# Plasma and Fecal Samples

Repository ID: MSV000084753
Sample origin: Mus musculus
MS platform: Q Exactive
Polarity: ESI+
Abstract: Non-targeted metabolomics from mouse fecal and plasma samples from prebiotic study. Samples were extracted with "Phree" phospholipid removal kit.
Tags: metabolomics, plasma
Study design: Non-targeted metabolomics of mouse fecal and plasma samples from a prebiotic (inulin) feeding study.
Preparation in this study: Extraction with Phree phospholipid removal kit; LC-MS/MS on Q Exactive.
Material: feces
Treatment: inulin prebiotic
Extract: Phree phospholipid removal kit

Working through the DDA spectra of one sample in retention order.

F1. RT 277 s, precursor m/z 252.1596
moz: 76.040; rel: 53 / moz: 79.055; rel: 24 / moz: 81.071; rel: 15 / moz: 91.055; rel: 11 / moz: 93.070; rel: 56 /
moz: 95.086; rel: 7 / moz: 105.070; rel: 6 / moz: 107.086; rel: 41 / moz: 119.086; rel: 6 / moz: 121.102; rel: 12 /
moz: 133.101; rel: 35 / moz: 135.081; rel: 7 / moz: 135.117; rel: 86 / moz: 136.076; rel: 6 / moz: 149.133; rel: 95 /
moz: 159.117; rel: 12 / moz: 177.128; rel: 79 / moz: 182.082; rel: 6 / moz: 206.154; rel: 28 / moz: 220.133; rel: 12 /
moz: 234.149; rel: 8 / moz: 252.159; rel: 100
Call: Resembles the [M+H]+ spectrum of *N=CC(=O)O with * = one 8:1 acyl chain (m/z 198.1125); the precursor differs by +C4H6. 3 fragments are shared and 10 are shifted. Likely C14H21NO3, observed as [M+H]+. The formula is firmer than the structure.
Assigned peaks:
m/z 76.040 C2H6NO2+
m/z 79.055 C6H7+
m/z 81.071 C6H9+
m/z 93.070 C7H9+
m/z 95.086 C7H11+
m/z 105.070 C8H9+
m/z 107.086 C8H11+
m/z 121.102 C9H13+
m/z 133.101 C10H13+
m/z 135.081 C9H11O+
m/z 135.117 C10H15+
m/z 149.133 C11H17+
m/z 159.117 C12H15+
m/z 177.128 C12H17O+
m/z 206.154 C13H20NO+
m/z 252.159 C14H22NO3+ precursor

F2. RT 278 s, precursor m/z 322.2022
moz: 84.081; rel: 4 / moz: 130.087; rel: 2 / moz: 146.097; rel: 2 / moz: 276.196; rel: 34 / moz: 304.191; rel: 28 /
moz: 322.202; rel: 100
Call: Ion C18H28NO4+, likely [M+H]+ of C18H27NO4; structure open.
Assigned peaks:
m/z 84.081 C5H10N+
m/z 130.087 C6H12NO2+
m/z 146.097 C10H12N+
m/z 276.196 C17H26NO2+
m/z 304.191 C18H26NO3+
m/z 322.202 C18H28NO4+ precursor

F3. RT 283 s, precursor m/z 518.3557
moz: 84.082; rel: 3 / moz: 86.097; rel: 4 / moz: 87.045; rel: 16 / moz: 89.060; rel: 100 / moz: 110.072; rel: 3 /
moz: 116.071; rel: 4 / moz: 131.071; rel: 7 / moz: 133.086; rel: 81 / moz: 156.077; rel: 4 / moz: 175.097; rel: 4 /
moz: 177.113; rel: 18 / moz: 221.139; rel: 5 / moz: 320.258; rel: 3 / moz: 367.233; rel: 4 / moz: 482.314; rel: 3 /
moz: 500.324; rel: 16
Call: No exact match. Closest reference: undecaethylene glycol, OCCOCCOCCOCCOCCOCCOCCOCCOCCOCCOCCO ([M+NH4]+ 520.3328), shifted by -1.9793 (+CH2 -O). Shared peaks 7, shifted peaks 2. Ion C23H52NO11+, neutral C23H48O11. The link is tentative.
Assigned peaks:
m/z 87.045 C4H7O2+
m/z 89.060 C4H9O2+
m/z 131.071 C6H11O3+
m/z 133.086 C6H13O3+
m/z 175.097 C8H15O4+
m/z 177.113 C8H17O4+
m/z 221.139 C10H21O5+

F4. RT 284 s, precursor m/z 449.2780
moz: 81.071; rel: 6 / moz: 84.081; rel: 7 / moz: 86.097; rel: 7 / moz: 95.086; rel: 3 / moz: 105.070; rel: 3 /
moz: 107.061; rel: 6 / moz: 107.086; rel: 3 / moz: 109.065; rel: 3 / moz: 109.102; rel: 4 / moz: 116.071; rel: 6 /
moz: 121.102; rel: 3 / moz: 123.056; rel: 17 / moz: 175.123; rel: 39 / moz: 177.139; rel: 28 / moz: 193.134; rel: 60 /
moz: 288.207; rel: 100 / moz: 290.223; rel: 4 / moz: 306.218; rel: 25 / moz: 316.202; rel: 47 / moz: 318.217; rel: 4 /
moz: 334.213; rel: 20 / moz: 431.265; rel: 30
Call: Composition C23H37N4O5+; not identified further. Class: Carboxylic acids and derivatives.
Assigned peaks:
m/z 81.071 C6H9+
m/z 84.081 C5H10N+
m/z 86.097 C5H12N+
m/z 107.061 C6H7N2+
m/z 109.102 C8H13+
m/z 116.071 C5H10NO2+
m/z 123.056 C6H7N2O+
m/z 175.123 C11H15N2+
m/z 177.139 C11H17N2+
m/z 193.134 C11H17N2O+
m/z 288.207 C17H26N3O+
m/z 306.218 C17H28N3O2+
m/z 316.202 C18H26N3O2+
m/z 334.213 C18H28N3O3+
m/z 431.265 C23H35N4O4+

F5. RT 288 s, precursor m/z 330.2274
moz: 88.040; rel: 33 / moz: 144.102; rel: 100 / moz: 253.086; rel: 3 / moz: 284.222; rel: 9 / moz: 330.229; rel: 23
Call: Ion C17H32NO5+, likely [M+H]+ of C17H31NO5; structure open.
Assigned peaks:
m/z 88.040 C3H6NO2+
m/z 144.102 C7H14NO2+
m/z 284.222 C16H30NO3+
m/z 330.229 C17H32NO5+ precursor

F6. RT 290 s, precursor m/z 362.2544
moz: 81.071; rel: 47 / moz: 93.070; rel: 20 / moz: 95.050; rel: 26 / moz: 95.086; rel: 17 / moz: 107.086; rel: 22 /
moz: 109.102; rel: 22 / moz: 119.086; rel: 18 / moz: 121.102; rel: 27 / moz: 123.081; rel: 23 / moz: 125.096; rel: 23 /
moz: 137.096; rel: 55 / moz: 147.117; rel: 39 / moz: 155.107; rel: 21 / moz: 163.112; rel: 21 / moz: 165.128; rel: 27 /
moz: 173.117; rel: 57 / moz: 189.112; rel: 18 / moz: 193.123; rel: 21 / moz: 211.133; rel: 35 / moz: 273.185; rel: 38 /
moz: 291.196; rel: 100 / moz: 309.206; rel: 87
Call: Composition C18H36NO6+; not identified further.
Assigned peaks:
m/z 81.071 C6H9+
m/z 93.070 C7H9+
m/z 95.050 C6H7O+
m/z 95.086 C7H11+
m/z 107.086 C8H11+
m/z 109.102 C8H13+
m/z 119.086 C9H11+
m/z 121.102 C9H13+
m/z 123.081 C8H11O+
m/z 125.096 C8H13O+
m/z 137.096 C9H13O+
m/z 147.117 C11H15+
m/z 155.107 C9H15O2+
m/z 163.112 C11H15O+
m/z 165.128 C11H17O+
m/z 173.117 C9H17O3+
m/z 189.112 C9H17O4+
m/z 193.123 C12H17O2+
m/z 273.185 C18H25O2+
m/z 291.196 C18H27O3+
m/z 309.206 C18H29O4+

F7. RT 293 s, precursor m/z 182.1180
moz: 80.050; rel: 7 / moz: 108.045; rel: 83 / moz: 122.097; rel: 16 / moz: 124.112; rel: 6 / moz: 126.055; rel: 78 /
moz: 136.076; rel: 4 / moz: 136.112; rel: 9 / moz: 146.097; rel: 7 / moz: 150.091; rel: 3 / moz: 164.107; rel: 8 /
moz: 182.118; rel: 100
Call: Ion C10H16NO2+, likely [M+H]+ of C10H15NO2; structure open.
Assigned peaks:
m/z 80.050 C5H6N+
m/z 108.045 C6H6NO+
m/z 122.097 C8H12N+
m/z 124.112 C8H14N+
m/z 126.055 C6H8NO2+
m/z 136.076 C8H10NO+
m/z 136.112 C9H14N+
m/z 146.097 C10H12N+
m/z 164.107 C10H14NO+
m/z 182.118 C10H16NO2+ precursor

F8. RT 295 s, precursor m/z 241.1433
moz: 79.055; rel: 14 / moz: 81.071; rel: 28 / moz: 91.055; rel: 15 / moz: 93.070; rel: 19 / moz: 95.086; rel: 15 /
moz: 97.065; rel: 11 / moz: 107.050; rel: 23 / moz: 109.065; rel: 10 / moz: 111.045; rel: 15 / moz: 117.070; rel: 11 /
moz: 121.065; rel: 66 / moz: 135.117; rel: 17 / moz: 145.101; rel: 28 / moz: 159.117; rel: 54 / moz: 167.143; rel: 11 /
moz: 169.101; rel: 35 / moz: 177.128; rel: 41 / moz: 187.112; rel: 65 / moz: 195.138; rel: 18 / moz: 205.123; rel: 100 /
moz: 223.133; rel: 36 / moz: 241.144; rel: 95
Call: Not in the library, but it fragments like Isolactarorufin (CC1(C)CC2C(C1)C(C)(O)C13CC1(COC3=O)C2O) offset by -26.0157 = -C2H2. 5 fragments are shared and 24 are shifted. Likely C13H20O4, observed as [M+H]+. The formula is firmer than the structure.
Assigned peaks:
m/z 79.055 C6H7+
m/z 81.071 C6H9+
m/z 91.055 C7H7+
m/z 93.070 C7H9+
m/z 95.086 C7H11+
m/z 107.050 C7H7O+
m/z 109.065 C7H9O+
m/z 117.070 C9H9+
m/z 121.065 C8H9O+
m/z 135.117 C10H15+
m/z 145.101 C11H13+
m/z 159.117 C12H15+
m/z 169.101 C13H13+
m/z 177.128 C12H17O+
m/z 187.112 C13H15O+
m/z 195.138 C12H19O2+
m/z 205.123 C13H17O2+
m/z 223.133 C13H19O3+
m/z 241.144 C13H21O4+ precursor

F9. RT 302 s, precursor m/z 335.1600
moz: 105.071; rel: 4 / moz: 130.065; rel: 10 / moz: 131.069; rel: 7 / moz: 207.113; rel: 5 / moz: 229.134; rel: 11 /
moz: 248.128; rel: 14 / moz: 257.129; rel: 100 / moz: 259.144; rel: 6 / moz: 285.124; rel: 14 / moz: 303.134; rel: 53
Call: Ion C17H23N2O5+, likely [M+H]+ of C17H22N2O5; structure open.
Assigned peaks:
m/z 130.065 C9H8N+
m/z 207.113 C11H15N2O2+
m/z 229.134 C14H17N2O+
m/z 248.128 C14H18NO3+
m/z 257.129 C15H17N2O2+
m/z 259.144 C15H19N2O2+
m/z 285.124 C16H17N2O3+
m/z 303.134 C16H19N2O4+

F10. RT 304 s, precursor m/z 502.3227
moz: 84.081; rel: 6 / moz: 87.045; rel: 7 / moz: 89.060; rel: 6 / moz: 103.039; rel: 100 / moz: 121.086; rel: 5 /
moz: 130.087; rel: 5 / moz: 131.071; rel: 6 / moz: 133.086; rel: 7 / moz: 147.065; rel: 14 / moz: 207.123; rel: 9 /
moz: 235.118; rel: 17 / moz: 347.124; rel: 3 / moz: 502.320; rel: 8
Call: Ion C22H48NO11+, likely [M+NH4]+ of C22H44O11; structure open.
Assigned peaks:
m/z 87.045 C4H7O2+
m/z 89.060 C4H9O2+
m/z 103.039 C4H7O3+
m/z 121.086 C5H13O3+
m/z 131.071 C6H11O3+
m/z 133.086 C6H13O3+
m/z 147.065 C6H11O4+
m/z 207.123 C9H19O5+
m/z 235.118 C10H19O6+
m/z 502.320 C22H48NO11+ precursor
Candidates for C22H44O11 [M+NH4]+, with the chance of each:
0.34 CC(C)(C)OC(=O)COCCOCCOCCOCCOCCOCCOCCOCCO
0.06 COCCOCCOCCOCCOCCOCCOCCOCCOCC(=O)OC(C)C (in silico)
0.60 other

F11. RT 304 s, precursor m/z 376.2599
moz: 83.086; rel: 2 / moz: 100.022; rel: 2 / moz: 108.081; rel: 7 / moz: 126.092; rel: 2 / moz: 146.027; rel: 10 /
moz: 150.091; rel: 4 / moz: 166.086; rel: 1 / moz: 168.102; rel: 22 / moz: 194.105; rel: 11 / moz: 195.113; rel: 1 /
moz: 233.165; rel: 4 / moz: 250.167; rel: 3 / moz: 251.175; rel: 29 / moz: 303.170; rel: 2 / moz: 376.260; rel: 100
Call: Level 4: C21H33N3O3 | [M+H]+.
Assigned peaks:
m/z 83.086 C6H11+
m/z 108.081 C7H10N+
m/z 126.092 C7H12NO+
m/z 150.091 C9H12NO+
m/z 168.102 C9H14NO2+
m/z 194.105 C10H14N2O2+•
m/z 233.165 C14H21N2O+
m/z 251.175 C14H23N2O2+
m/z 303.170 C17H23N2O3+
m/z 376.260 C21H34N3O3+ precursor

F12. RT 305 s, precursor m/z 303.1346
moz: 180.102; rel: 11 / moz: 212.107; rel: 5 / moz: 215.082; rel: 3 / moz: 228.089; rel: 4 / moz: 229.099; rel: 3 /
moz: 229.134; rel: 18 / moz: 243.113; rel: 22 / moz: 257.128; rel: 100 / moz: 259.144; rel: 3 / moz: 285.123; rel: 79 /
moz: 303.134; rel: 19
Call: Composition C16H19N2O4+; not identified further.
Assigned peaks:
m/z 180.102 C10H14NO2+
m/z 212.107 C14H14NO+
m/z 229.134 C14H17N2O+
m/z 243.113 C14H15N2O2+
m/z 257.128 C15H17N2O2+
m/z 285.123 C16H17N2O3+
m/z 303.134 C16H19N2O4+ precursor

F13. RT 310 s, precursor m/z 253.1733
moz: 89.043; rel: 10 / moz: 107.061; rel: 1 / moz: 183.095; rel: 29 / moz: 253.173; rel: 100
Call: Composition C14H25N2S+; not identified further.
Assigned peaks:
m/z 89.043 C4H9S+
m/z 183.095 C9H15N2S+
m/z 253.173 C14H25N2S+ precursor
Candidates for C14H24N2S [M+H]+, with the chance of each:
0.13 CCC(CC)N(CCCSC)c1ccccn1 (in silico)
0.87 other

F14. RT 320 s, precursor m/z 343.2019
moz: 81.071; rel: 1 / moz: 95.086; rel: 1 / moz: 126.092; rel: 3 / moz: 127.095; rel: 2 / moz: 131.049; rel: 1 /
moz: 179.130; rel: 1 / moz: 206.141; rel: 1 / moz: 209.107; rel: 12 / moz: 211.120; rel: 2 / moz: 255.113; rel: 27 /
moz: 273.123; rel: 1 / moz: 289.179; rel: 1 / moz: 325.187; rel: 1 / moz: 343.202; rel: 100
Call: C20H27N2O3+ fits the precursor and fragments; [M+H]+ of C20H26N2O3. Structure not assigned.
Assigned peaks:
m/z 126.092 C7H12NO+
m/z 209.107 C14H13N2+
m/z 255.113 C15H15N2O2+
m/z 273.123 C15H17N2O3+
m/z 289.179 C18H25O3+
m/z 343.202 C20H27N2O3+ precursor

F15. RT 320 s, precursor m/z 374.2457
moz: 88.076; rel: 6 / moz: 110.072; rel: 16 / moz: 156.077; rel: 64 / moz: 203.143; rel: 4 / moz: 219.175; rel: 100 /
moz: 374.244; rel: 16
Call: Ion C21H32N3O3+, likely [M+H]+ of C21H31N3O3; structure open. Class: Carboxylic acids and derivatives.
Assigned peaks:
m/z 88.076 C4H10NO+
m/z 110.072 C5H8N3+
m/z 156.077 C6H10N3O2+
m/z 219.175 C15H23O+
m/z 374.244 C21H32N3O3+ precursor
Candidates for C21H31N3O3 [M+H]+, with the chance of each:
0.20 CC(C)(C)c1cc(CNC(Cc2cnc[nH]2)C(=O)O)cc(C(C)(C)C)c1O (in silico)
0.80 other

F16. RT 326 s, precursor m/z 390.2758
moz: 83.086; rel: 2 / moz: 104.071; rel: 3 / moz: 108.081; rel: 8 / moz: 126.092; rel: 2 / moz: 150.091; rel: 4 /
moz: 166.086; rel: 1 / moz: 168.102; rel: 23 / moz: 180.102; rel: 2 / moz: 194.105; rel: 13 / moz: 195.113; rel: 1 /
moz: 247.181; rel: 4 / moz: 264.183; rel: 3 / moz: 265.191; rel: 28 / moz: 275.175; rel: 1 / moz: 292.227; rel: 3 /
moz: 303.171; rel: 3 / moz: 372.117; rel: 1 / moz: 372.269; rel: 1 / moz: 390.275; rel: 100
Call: C22H36N3O3+ fits the precursor and fragments; [M+H]+ of C22H35N3O3. Structure not assigned.
Assigned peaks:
m/z 83.086 C6H11+
m/z 104.071 C4H10NO2+
m/z 108.081 C7H10N+
m/z 126.092 C7H12NO+
m/z 150.091 C9H12NO+
m/z 168.102 C9H14NO2+
m/z 180.102 C10H14NO2+
m/z 194.105 C10H14N2O2+•
m/z 195.113 C10H15N2O2+
m/z 247.181 C15H23N2O+
m/z 264.183 C15H24N2O2+•
m/z 265.191 C15H25N2O2+
m/z 292.227 C18H30NO2+
m/z 303.171 C17H23N2O3+
m/z 390.275 C22H36N3O3+ precursor

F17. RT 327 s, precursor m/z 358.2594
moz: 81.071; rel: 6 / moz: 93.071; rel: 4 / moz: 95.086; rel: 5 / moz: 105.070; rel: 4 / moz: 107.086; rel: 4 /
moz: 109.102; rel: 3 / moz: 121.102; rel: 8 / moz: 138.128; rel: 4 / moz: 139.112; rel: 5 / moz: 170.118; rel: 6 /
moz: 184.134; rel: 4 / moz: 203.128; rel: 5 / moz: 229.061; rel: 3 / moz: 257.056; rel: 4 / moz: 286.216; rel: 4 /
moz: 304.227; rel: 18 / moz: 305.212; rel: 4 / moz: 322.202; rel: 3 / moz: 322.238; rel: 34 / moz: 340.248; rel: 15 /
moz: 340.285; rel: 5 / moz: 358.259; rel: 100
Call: Ion C19H36NO5+, likely [M+H]+ of C19H35NO5; structure open.
Assigned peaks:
m/z 81.071 C6H9+
m/z 93.071 C7H9+
m/z 95.086 C7H11+
m/z 105.070 C8H9+
m/z 107.086 C8H11+
m/z 109.102 C8H13+
m/z 121.102 C9H13+
m/z 138.128 C9H16N+
m/z 139.112 C9H15O+
m/z 170.118 C9H16NO2+
m/z 184.134 C10H18NO2+
m/z 203.128 C10H19O4+
m/z 304.227 C19H30NO2+
m/z 305.212 C19H29O3+
m/z 322.238 C19H32NO3+
m/z 340.248 C19H34NO4+
m/z 358.259 C19H36NO5+ precursor

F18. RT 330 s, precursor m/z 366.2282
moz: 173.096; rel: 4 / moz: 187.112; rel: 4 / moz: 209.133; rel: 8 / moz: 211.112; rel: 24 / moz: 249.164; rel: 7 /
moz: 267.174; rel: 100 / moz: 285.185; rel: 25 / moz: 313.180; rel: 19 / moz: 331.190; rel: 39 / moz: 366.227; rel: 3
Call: Ion C20H32NO5+, likely [M+NH4]+ of C20H28O5; structure open. Class: Prenol lipids.
Assigned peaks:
m/z 173.096 C12H13O+
m/z 249.164 C19H21+
m/z 267.174 C19H23O+
m/z 285.185 C19H25O2+
m/z 313.180 C20H25O3+
m/z 331.190 C20H27O4+
m/z 366.227 C20H32NO5+ precursor

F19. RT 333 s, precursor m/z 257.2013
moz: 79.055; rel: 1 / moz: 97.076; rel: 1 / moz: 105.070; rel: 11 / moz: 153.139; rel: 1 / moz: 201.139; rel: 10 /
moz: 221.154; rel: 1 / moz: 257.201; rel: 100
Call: Ion formula probably C17H25N2+.
Assigned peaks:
m/z 79.055 C6H7+
m/z 97.076 C5H9N2+
m/z 105.070 C8H9+
m/z 153.139 C9H17N2+
m/z 201.139 C13H17N2+
m/z 257.201 C17H25N2+ precursor

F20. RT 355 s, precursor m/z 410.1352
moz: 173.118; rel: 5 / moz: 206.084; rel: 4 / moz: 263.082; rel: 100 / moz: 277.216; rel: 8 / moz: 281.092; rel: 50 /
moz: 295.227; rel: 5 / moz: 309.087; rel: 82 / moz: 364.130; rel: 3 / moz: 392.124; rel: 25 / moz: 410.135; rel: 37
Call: Ion C21H20N3O6+, likely [M+H]+ of C21H19N3O6; structure open.
Assigned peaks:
m/z 263.082 C16H11N2O2+
m/z 281.092 C16H13N2O3+
m/z 309.087 C17H13N2O4+
m/z 392.124 C21H18N3O5+
m/z 410.135 C21H20N3O6+ precursor
Candidates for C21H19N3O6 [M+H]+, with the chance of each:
0.15 CC(O)C(NC(=O)c1cc2c([nH]c3ccccc32)c(-c2ccc(CO)o2)n1)C(=O)O (in silico)
0.85 other

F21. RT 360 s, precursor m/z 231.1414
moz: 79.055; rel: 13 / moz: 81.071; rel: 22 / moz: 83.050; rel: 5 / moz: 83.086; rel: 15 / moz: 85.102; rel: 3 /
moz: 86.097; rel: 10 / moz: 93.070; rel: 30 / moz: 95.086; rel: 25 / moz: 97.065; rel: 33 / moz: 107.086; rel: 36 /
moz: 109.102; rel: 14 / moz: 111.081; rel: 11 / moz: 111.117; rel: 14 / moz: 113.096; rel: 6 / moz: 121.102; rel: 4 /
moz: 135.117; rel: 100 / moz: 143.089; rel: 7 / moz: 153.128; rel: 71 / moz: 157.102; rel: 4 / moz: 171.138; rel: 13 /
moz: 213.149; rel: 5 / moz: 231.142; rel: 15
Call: Ion formula probably C12H23O2S+.
Assigned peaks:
m/z 79.055 C6H7+
m/z 81.071 C6H9+
m/z 83.050 C5H7O+
m/z 83.086 C6H11+
m/z 93.070 C7H9+
m/z 95.086 C7H11+
m/z 97.065 C6H9O+
m/z 107.086 C8H11+
m/z 109.102 C8H13+
m/z 111.081 C7H11O+
m/z 111.117 C8H15+
m/z 113.096 C7H13O+
m/z 121.102 C9H13+
m/z 135.117 C10H15+
m/z 143.089 C8H15S+
m/z 153.128 C10H17O+
m/z 171.138 C10H19O2+
m/z 231.142 C12H23O2S+ precursor

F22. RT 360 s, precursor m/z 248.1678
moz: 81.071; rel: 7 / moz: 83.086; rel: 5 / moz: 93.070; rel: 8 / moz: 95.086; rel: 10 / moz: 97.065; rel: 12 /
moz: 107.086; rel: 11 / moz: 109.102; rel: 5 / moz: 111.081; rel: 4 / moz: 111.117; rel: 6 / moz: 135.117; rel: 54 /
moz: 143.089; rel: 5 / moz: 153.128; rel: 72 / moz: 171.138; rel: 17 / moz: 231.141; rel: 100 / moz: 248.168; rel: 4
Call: Composition C12H26NO2S+; not identified further.
Assigned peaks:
m/z 81.071 C6H9+
m/z 83.086 C6H11+
m/z 93.070 C7H9+
m/z 95.086 C7H11+
m/z 97.065 C6H9O+
m/z 107.086 C8H11+
m/z 109.102 C8H13+
m/z 111.081 C7H11O+
m/z 111.117 C8H15+
m/z 135.117 C10H15+
m/z 143.089 C8H15S+
m/z 153.128 C10H17O+
m/z 171.138 C10H19O2+
m/z 231.141 C12H23O2S+
m/z 248.168 C12H26NO2S+ precursor

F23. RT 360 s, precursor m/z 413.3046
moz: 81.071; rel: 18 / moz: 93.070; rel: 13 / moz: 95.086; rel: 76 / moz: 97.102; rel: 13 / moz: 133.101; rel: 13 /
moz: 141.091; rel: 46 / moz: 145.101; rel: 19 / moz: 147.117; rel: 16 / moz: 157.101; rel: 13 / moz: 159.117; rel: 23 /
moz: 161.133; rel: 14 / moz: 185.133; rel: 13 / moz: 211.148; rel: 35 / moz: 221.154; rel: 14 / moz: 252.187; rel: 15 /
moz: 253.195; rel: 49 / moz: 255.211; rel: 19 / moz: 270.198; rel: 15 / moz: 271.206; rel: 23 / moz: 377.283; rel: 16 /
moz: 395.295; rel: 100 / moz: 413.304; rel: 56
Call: Level 3: related to the [M+H-H2O]+ ion of 9-acetyl-17-hydroxy-10,14-dimethyl-20-oxahexacyclo[11.9.0.0<2,10>.0<4,9>.0<14, 19>.0<19,21>]docosane, CC(=O)C12CCCCC1CC1C3CC4OC45CC(O)CCC5(C)C3CCC12C, with +C2H4O (+44.0262 Da). (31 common, 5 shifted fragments) That gives C27H41O3+. The formula is firmer than the structure.
Assigned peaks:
m/z 81.071 C6H9+
m/z 93.070 C7H9+
m/z 95.086 C7H11+
m/z 133.101 C10H13+
m/z 145.101 C11H13+
m/z 147.117 C11H15+
m/z 157.101 C12H13+
m/z 159.117 C12H15+
m/z 161.133 C12H17+
m/z 185.133 C14H17+
m/z 211.148 C16H19+
m/z 221.154 C14H21O2+
m/z 271.206 C19H27O+
m/z 377.283 C27H37O+
m/z 395.295 C27H39O2+
m/z 413.304 C27H41O3+ precursor

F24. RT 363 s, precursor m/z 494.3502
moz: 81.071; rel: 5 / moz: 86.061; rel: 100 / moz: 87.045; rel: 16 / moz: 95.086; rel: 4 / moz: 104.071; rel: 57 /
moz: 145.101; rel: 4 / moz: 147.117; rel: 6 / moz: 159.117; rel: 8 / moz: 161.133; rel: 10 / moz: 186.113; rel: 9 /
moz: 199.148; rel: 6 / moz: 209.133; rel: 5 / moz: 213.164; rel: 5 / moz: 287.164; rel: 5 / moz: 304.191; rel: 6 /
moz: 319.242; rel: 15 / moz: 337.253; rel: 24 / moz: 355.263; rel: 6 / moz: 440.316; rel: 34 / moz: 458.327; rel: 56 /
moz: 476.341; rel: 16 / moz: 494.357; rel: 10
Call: Ion C28H48NO6+, likely [M+H]+ of C28H47NO6; structure open. Class: Steroids and steroid derivatives.
Assigned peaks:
m/z 81.071 C6H9+
m/z 86.061 C4H8NO+
m/z 87.045 C4H7O2+
m/z 95.086 C7H11+
m/z 104.071 C4H10NO2+
m/z 145.101 C11H13+
m/z 147.117 C11H15+
m/z 159.117 C12H15+
m/z 161.133 C12H17+
m/z 186.113 C9H16NO3+
m/z 199.148 C15H19+
m/z 209.133 C16H17+
m/z 213.164 C16H21+
m/z 304.191 C18H26NO3+
m/z 440.316 C28H42NO3+
m/z 458.327 C28H44NO4+

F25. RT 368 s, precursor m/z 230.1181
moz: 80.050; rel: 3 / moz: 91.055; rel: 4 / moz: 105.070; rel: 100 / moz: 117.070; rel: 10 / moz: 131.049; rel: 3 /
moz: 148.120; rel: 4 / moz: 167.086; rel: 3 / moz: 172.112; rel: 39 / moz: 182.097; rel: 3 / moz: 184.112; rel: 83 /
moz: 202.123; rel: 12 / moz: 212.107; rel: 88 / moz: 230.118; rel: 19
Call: Ion C14H16NO2+, likely [M+H]+ of C14H15NO2; structure open.
Assigned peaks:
m/z 105.070 C8H9+
m/z 117.070 C9H9+
m/z 172.112 C12H14N+
m/z 184.112 C13H14N+
m/z 202.123 C13H16NO+
m/z 212.107 C14H14NO+
m/z 230.118 C14H16NO2+ precursor
Candidates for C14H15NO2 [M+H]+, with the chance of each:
0.30 Ganodine, O=Cc1ccc(CO)n1CCc1ccccc1
0.06 O=C(CO)c1cccn1CCc1ccccc1 (in silico)
0.64 other
